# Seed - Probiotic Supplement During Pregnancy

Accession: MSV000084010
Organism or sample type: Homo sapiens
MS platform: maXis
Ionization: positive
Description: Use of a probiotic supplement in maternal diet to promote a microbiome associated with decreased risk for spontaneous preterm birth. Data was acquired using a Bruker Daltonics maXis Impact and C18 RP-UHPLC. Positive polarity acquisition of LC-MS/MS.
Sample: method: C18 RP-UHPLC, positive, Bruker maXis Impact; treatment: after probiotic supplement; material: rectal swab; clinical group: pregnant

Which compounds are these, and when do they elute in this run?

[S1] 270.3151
(88.0740 2)
(102.1270 4) C6H16N+
(158.1869 2)
(184.2035 3) C12H26N+ (C6H14 lost)
(186.2212 37) C12H28N+ (C6H12 lost)
(187.2248 6)
(254.2459 2)
(270.3146 100) C18H40N+ precursor
ID: Composition C18H40N+; not identified further. Likely class: Organonitrogen compounds. Confidence 1.00. Eluted at 12.3 min.

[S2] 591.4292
(411.3640 100) C29H47O+
(412.3680 36)
(413.3719 5)
(429.3737 4) C29H49O2+
(589.4328 11)
ID: Ion C35H59O7+, likely [M+H]+ of C35H58O7; structure open. Confidence 0.95. Eluted at 7.5 min.
Ranked candidates for C35H58O7 [M+H]+: CCC(CCC(C)C1CCC2C3C(=O)C=C4CC(OC5OC(CO)C(O)C(O)C5O)CCC4(C)C3CCC12C)C(C)C 0.47 | none of these 0.53

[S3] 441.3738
(95.0828 2)
(107.0846 3) C8H11+
(109.1002 4) C8H13+
(121.1003 5) C9H13+
(123.1156 4) C9H15+
(133.1002 3) C10H13+
(135.1160 9) C10H15+
(137.1317 6) C10H17+
(149.0953 8) C10H13O+
(149.1311 3) C11H17+
(159.1160 3)
(163.1466 2) C12H19+
(175.1497 2)
(177.1633 4) C13H21+
(179.1443 2)
(187.1466 2) C14H19+
(189.1638 5) C14H21+
(190.1687 2)
(191.1819 2)
(215.1776 5) C16H23+
(233.1887 6) C16H25O+
(235.1696 5) C15H23O2+
(269.2328 3)
(287.2377 11) C20H31O+
(288.2417 2)
(423.3649 6)
(424.3755 2)
(441.3738 100) C30H49O2+ precursor
ID: C30H48O2, [M+H]+: 11-oxo-alpha-amyrin or an isomer (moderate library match). CC1CCC2(C)CCC3(C)C(=CC(=O)C4C5(C)CCC(O)C(C)(C)C5CCC43C)C2C1C. (Lipids and lipid-like molecules / Prenol lipids). Eluted at 8.6 min.

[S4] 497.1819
(129.0510 3) C4H10NaO3+
(233.0795 38)
(234.0826 6)
(277.0690 5)
(305.1009 2)
(381.0965 33) C19H18NaO7+
(382.1012 7)
(497.1815 100)
ID: Ion C25H30NaO9+, likely [M+Na]+ of C25H30O9; structure open. Likely class: Benzene and substituted derivatives. Confidence 0.92. Eluted at 5.4 min.

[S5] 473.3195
(249.0673 27)
(250.0722 5)
(305.1297 63) C17H22O3P+
(306.1334 11)
(361.1923 100) C21H30O3P+
(362.1978 28)
(363.1981 5)
(417.2574 13) C25H38O3P+ (C4H8 lost)
ID: Ion C29H46O3P+, likely [M+H]+ of C29H45O3P; structure open. Likely class: Benzene and substituted derivatives. Confidence 0.94. Eluted at 8.9 min.
Ranked candidates for C29H45O3P [M+H]+: CC(C)(C)c1ccc(OP(C)(=O)Oc2ccc(C(C)(C)C)cc2C(C)(C)C)c(C(C)(C)C)c1 0.25 | bis(2,4-ditert-butylphenyl) methyl phosphite, COP(Oc1ccc(C(C)(C)C)cc1C(C)(C)C)Oc1ccc(C(C)(C)C)cc1C(C)(C)C 0.14 | Cc1cc(C(C)(C)C)c(OP(O)Oc2ccc(C(C)(C)C)cc2C(C)(C)C)c(C(C)(C)C)c1 0.11 | none of these 0.50
